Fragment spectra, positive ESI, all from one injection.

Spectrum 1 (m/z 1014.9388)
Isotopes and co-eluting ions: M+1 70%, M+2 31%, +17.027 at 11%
strong (>30%): 601.520 [C39H69O4+] 717.673 [C47H89O4+] 715.658 [C47H87O4+] 716.663 718.678 1014.941 [C65H124NO6+ (precursor)]
medium (5-30%): 602.506 603.530 718.642 997.891 109.099 641.625 [C44H81O2+] 264.244
weak (<5%): 997.932 245.202 629.553 [C41H73O4+] 687.623 [C45H83O4+] 263.232 719.807
Call: triacylglycerol; TG 62:3; C65H120O6; [M+NH4]+. RT = 683 s Collision energy 20.

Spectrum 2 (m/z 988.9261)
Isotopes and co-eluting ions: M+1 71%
strong (>30%): 691.656 [C45H87O4+] 575.503 [C37H67O4+] 715.659 [C47H87O4+] 988.917 [C63H122NO6+ (precursor)] 716.663
medium (5-30%): 692.665 603.544 576.507 692.634 687.652 [C42H87O6+] 693.658 688.619 [C44H82NO4+] 690.641 [C44H84NO4+] 689.650 717.669 689.622 577.502 577.527 240.241
weak (<5%): 604.539 264.245 576.477 263.238 973.830 686.109
Call: Level 4: C63H122NO6+. RT = 685 s Collision energy 20.

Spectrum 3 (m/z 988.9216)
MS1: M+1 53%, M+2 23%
strong (>30%): 715.659 [C47H87O4+] 575.497 691.661 [C45H87O4+] 716.661 715.691 [C48H91O3+]
medium (5-30%): 988.908 689.648 [C45H85O4+] 575.525 [C34H71O6+] 692.646 576.516 [C33H70NO6+] 692.675 576.482 263.236 [C18H31O+] 603.524 207.204 575.461 480.286 717.690 603.550 717.659 478.735 265.260 604.532 [C38H70NO4+] 314.279 577.498 718.671 [C46H88NO4+] 687.631 [C45H83O4+] 690.607 [C43H80NO5+]
Call: Composition C63H122NO6+; not identified further. Class: Glycerolipids. RT = 687 s Collision energy 20.

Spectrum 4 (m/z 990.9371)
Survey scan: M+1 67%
strong (>30%): 577.517 [C37H69O4+] 691.657 [C45H87O4+] 605.552 [C39H73O4+] 717.672 [C47H89O4+] 692.662 990.945 [C63H124NO6+ (precursor)] 689.644 [C45H85O4+] 606.551
medium (5-30%): 690.638 [C44H84NO4+] 718.673 578.517 [C36H68NO4+] 661.620 689.670 607.554 121.102 [C9H13+] 265.250 239.237 [C16H31O+] 719.679 351.357 718.701 313.283 267.268 [C18H35O+] 690.681 [C45H88NO3+] 579.519
weak (<5%): 902.886 [C59H116NO4+ (C4H8O2 lost)] 135.097 247.232 717.617
Call: Composition C63H124NO6+; not identified further. Class: Glycerolipids. RT = 706 s Collision energy 20.

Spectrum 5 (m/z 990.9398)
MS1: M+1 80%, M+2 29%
strong (>30%): 691.663 [C45H87O4+] 577.517 [C37H69O4+] 717.670 [C47H89O4+] 605.552 [C39H73O4+] 990.939 [C63H124NO6+ (precursor)] 689.654 692.653 [C44H86NO4+] 691.631
medium (5-30%): 578.527 606.552 690.653 689.629 718.672 692.682 719.685 605.526 690.619
weak (<5%): 633.573 109.103 579.525 313.270 693.657 605.486 135.115 111.116
Call: Composition C63H124NO6+; not identified further. Class: Glycerolipids. RT = 707 s Collision energy 20.

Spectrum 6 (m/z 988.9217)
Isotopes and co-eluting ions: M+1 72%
strong (>30%): 575.501 [C37H67O4+] 691.661 [C45H87O4+] 988.923 [C63H122NO6+ (precursor)] 715.657 [C47H87O4+] 716.670 603.537 [C39H71O4+]
medium (5-30%): 576.494 692.642 687.615 692.674 693.647 689.635 576.511 263.238 [C18H31O+] 576.639 [C40H82N+] 688.650 [C41H86NO6+] 717.666 690.619 604.529 [C38H70NO4+] 689.672
weak (<5%): 239.233 577.515 313.276 691.577 246.227
Call: Composition C63H122NO6+; not identified further. Class: Glycerolipids. RT = 685 s Collision energy 20.

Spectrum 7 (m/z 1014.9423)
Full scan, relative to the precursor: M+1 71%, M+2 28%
strong (>30%): 601.518 [C39H69O4+] 717.670 [C47H89O4+] 715.650 716.660 [C46H86NO4+] 718.673
medium (5-30%): 602.527 602.502 719.659 [C46H87O5+] 718.715 715.603 997.907 575.503 [C37H67O4+] 602.456
weak (<5%): 617.512 [C39H69O5+] 603.548 379.274 601.460 629.523 510.607 339.301
Call: Composition C65H124NO6+; not identified further. Class: Glycerolipids. RT = 684 s Collision energy 20.

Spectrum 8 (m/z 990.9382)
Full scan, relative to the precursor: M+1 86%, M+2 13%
strong (>30%): 577.516 [C37H69O4+] 691.660 [C45H87O4+] 717.671 [C47H89O4+] 689.640 [C45H85O4+] 718.669 [C46H88NO4+] 692.661 [C44H86NO4+] 690.641 [C44H84NO4+] 990.930
medium (5-30%): 578.524 137.136 362.390 692.626 605.560 692.691 [C45H90NO3+] 605.532 606.565 719.676 606.530 607.547 605.585 [C40H77O3+]
weak (<5%): 693.664 953.821 692.370 690.766 149.143 662.565
Call: Composition C63H124NO6+; not identified further. RT = 706 s Collision energy 20.

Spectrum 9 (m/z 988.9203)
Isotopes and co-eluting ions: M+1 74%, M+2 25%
strong (>30%): 575.495 691.663 [C45H87O4+] 988.921 [C63H122NO6+ (precursor)] 715.648 689.640 [C45H85O4+] 603.535 [C39H71O4+] 575.517 576.504 715.682 [C44H91O6+] 716.660 [C46H86NO4+] 692.666 691.626 [C44H83O5+] 690.643
medium (5-30%): 155.165 604.526 [C38H70NO4+] 263.236 [C18H31O+] 715.808 [C51H103+] 687.644 [C42H87O6+] 717.658 692.639 693.675 [C45H89O4+] 698.056 575.573 [C39H75O2+] 111.117 [C8H15+] 163.152 688.626 [C44H82NO4+] 691.552 605.535
Call: Composition C63H122NO6+; not identified further. RT = 683 s Collision energy 20.

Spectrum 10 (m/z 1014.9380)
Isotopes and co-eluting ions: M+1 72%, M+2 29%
strong (>30%): 601.520 [C39H69O4+] 715.663 [C47H87O4+] 717.672 [C47H89O4+] 602.514 [C38H68NO4+] 1014.939 [C65H124NO6+ (precursor)] 716.663 718.683
medium (5-30%): 453.433 719.675 629.538 714.640 [C46H84NO4+] 345.246 997.884 265.251 [C18H33O+] 719.712
weak (<5%): 997.939 713.637 123.120 545.502 603.507 603.536 274.985 602.592 601.450 135.124 264.238
Call: Composition C65H124NO6+; not identified further. Class: Glycerolipids. RT = 687 s Collision energy 20.

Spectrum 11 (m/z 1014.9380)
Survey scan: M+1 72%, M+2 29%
strong (>30%): 601.515 [C39H69O4+] 715.651 717.672 [C47H89O4+] 1014.937 [C65H124NO6+ (precursor)] 718.675 [C46H88NO4+] 716.661 [C46H86NO4+] 602.507
medium (5-30%): 715.609 716.695 [C47H90NO3+] 997.923 [C65H121O6+ (NH3 lost)] 602.537 [C35H72NO6+] 603.527 263.229
weak (<5%): 719.684 453.414 601.382 718.633 [C45H84NO5+] 109.100 998.928 137.132 979.876 330.109 716.034
Call: Composition C65H124NO6+; not identified further. Class: Glycerolipids. RT = 687 s Collision energy 20.

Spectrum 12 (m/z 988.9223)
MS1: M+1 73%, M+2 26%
strong (>30%): 575.500 [C37H67O4+] 691.656 [C45H87O4+] 715.653 716.650 [C46H86NO4+] 988.936 [C63H122NO6+ (precursor)]
medium (5-30%): 576.485 692.666 988.909 576.508 263.228 603.540 690.629 693.655 163.156 692.633 577.518 [C37H69O4+] 687.601 689.661 604.515 121.098
weak (<5%): 689.630 693.679 [C45H89O4+] 689.601 577.493 694.644 717.662 971.954 111.117
Call: Composition C63H122NO6+; not identified further. Class: Glycerolipids. RT = 686 s Collision energy 20.

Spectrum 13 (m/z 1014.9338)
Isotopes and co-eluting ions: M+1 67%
strong (>30%): 601.519 [C39H69O4+] 717.674 [C47H89O4+] 1014.935 [C65H124NO6+ (precursor)] 715.663 [C47H87O4+] 602.518 [C38H68NO4+] 718.680
medium (5-30%): 716.647 603.515 715.693 [C48H91O3+] 716.674 [C43H90NO6+] 263.229 998.842 719.678 245.224
weak (<5%): 717.614 703.733 [C48H95O2+] 629.533
Call: Composition C65H124NO6+; not identified further. Class: Glycerolipids. RT = 684 s Collision energy 20.

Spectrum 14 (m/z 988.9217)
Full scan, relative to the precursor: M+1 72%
strong (>30%): 575.500 [C37H67O4+] 715.655 [C47H87O4+] 691.665 [C45H87O4+] 692.659 [C44H86NO4+] 716.669 576.518 [C33H70NO6+] 689.640 [C45H85O4+]
medium (5-30%): 603.528 576.484 603.556 [C36H75O6+] 687.622 690.665 716.635 604.545 717.658 741.509
weak (<5%): 693.626 605.531 577.545 263.237 [C18H31O+] 715.766 [C50H99O+] 337.266 717.682 604.516 425.394
Call: Composition C63H122NO6+; not identified further. Class: Glycerolipids. RT = 684 s Collision energy 20.

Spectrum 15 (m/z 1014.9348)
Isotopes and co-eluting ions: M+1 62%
strong (>30%): 717.679 [C47H89O4+] 601.517 [C39H69O4+] 715.664 [C47H87O4+] 1014.939 [C65H124NO6+ (precursor)] 716.659 [C46H86NO4+]
medium (5-30%): 718.651 602.528 602.502 603.509 718.693 721.231
weak (<5%): 180.188 598.446 109.101 [C8H13+] 998.925 719.687 [C47H91O4+] 265.247 717.891 997.900 981.891 717.571 980.879
Call: Composition C65H124NO6+; not identified further. Class: Glycerolipids. RT = 689 s Collision energy 20.

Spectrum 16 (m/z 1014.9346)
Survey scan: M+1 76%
strong (>30%): 601.510 715.660 [C47H87O4+] 717.679 [C47H89O4+] 716.654 [C46H86NO4+] 718.667 [C46H88NO4+] 601.488 602.525
medium (5-30%): 717.650 719.691 [C47H91O4+] 603.532 [C39H71O4+] 716.691 [C47H90NO3+] 263.236 [C18H31O+] 175.146 999.915 121.102 [C9H13+] 998.898
weak (<5%): 999.865 265.253 [C18H33O+] 717.831 453.439 405.003 107.085 718.607 719.647
Call: Composition C65H124NO6+; not identified further. Class: Glycerolipids. RT = 688 s Collision energy 20.

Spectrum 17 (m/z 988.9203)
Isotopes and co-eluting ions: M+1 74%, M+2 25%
strong (>30%): 575.503 [C37H67O4+] 691.658 [C45H87O4+] 715.656 [C47H87O4+] 988.924 [C63H122NO6+ (precursor)] 603.525 692.653 [C44H86NO4+] 716.658
medium (5-30%): 576.506 689.654 687.639 690.646 604.552 [C35H74NO6+] 717.659 263.221 [C14H31O4+] 692.678 716.691 [C47H90NO3+] 689.610 [C44H81O5+] 693.643 [C44H85O5+] 604.526 715.501 263.241 577.513
weak (<5%): 693.992 313.270 576.471 245.208
Call: Composition C63H122NO6+; not identified further. Class: Glycerolipids. RT = 684 s Collision energy 20.

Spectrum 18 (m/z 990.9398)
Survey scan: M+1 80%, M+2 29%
strong (>30%): 691.660 [C45H87O4+] 717.662 990.935 [C63H124NO6+ (precursor)] 605.552 [C39H73O4+] 692.654 [C44H86NO4+] 577.512 718.675 [C46H88NO4+] 689.644 [C45H85O4+] 577.532
medium (5-30%): 578.526 690.642 [C44H84NO4+] 691.636 717.698 606.541 [C38H72NO4+] 265.260 578.498 606.566 719.670 580.525 135.117 [C10H15+] 579.532
weak (<5%): 265.246 661.606 728.212 577.333 453.428 605.491 578.026
Call: Composition C63H124NO6+; not identified further. RT = 707 s Collision energy 20.

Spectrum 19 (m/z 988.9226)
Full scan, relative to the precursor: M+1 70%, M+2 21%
strong (>30%): 575.504 [C37H67O4+] 715.653 689.634 988.917 [C63H122NO6+ (precursor)] 691.658 [C45H87O4+] 603.532 [C39H71O4+] 692.657 [C44H86NO4+] 716.660
medium (5-30%): 576.496 [C36H66NO4+] 690.648 691.622 [C44H83O5+] 604.541 263.222 [C14H31O4+] 687.614 263.243 717.653 135.114 313.281 577.487 [C36H65O5+] 123.123 690.620
weak (<5%): 693.669 688.648 [C41H86NO6+] 575.549 311.341 153.123
Call: Composition C63H122NO6+; not identified further. Class: Glycerolipids. RT = 683 s Collision energy 20.

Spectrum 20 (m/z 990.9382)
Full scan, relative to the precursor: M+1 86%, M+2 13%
strong (>30%): 717.674 [C47H89O4+] 577.522 [C37H69O4+] 691.656 [C45H87O4+] 689.642 [C45H85O4+] 606.551 718.676 605.531
medium (5-30%): 578.511 [C36H68NO4+] 692.648 692.685 577.447 690.651 605.556 607.556 690.624 691.584 717.622 719.680 719.644 581.642 109.104 693.689 239.243
weak (<5%): 579.509 706.634 [C44H84NO5+] 692.608 240.243 633.594
Call: Composition C63H124NO6+; not identified further. Class: Glycerolipids. RT = 707 s Collision energy 20.

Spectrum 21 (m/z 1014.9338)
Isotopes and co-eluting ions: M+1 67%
strong (>30%): 601.519 [C39H69O4+] 1014.945 [C65H124NO6+ (precursor)] 717.676 [C47H89O4+] 715.645 716.663 602.516 [C38H68NO4+] 717.648 718.676 [C46H88NO4+] 715.677 [C44H91O6+]
medium (5-30%): 601.550 263.234 109.098 998.923 716.513 603.531 [C39H71O4+] 687.643 718.713 151.150
weak (<5%): 453.441 687.615 400.282 997.929 629.565 719.696 980.911 163.147
Call: Composition C65H124NO6+; not identified further. RT = 683 s Collision energy 20.

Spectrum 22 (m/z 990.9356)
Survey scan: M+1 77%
strong (>30%): 691.656 [C45H87O4+] 717.676 [C47H89O4+] 990.950 [C63H124NO6+ (precursor)] 605.550 [C39H73O4+] 577.512 578.515 [C36H68NO4+] 689.632 692.667 577.536 718.670 [C46H88NO4+]
medium (5-30%): 689.657 690.645 606.538 719.688 [C47H91O4+] 606.568 717.549 719.650 [C46H87O5+] 693.706 [C46H93O3+] 718.716 605.589 [C40H77O3+] 693.659 692.214
weak (<5%): 691.739 239.239 125.137 633.498 501.961 109.102
Call: Composition C63H124NO6+; not identified further. RT = 707 s Collision energy 20.

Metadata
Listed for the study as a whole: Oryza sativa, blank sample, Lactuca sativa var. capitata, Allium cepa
Mass spectrometer: Waters Xevo G2 Q-Tof
Sample metadata: organism: Oryza glumipatula; tissue: caryopsis; biomaterial provider: National BioResource Project; strain: W1185
Study: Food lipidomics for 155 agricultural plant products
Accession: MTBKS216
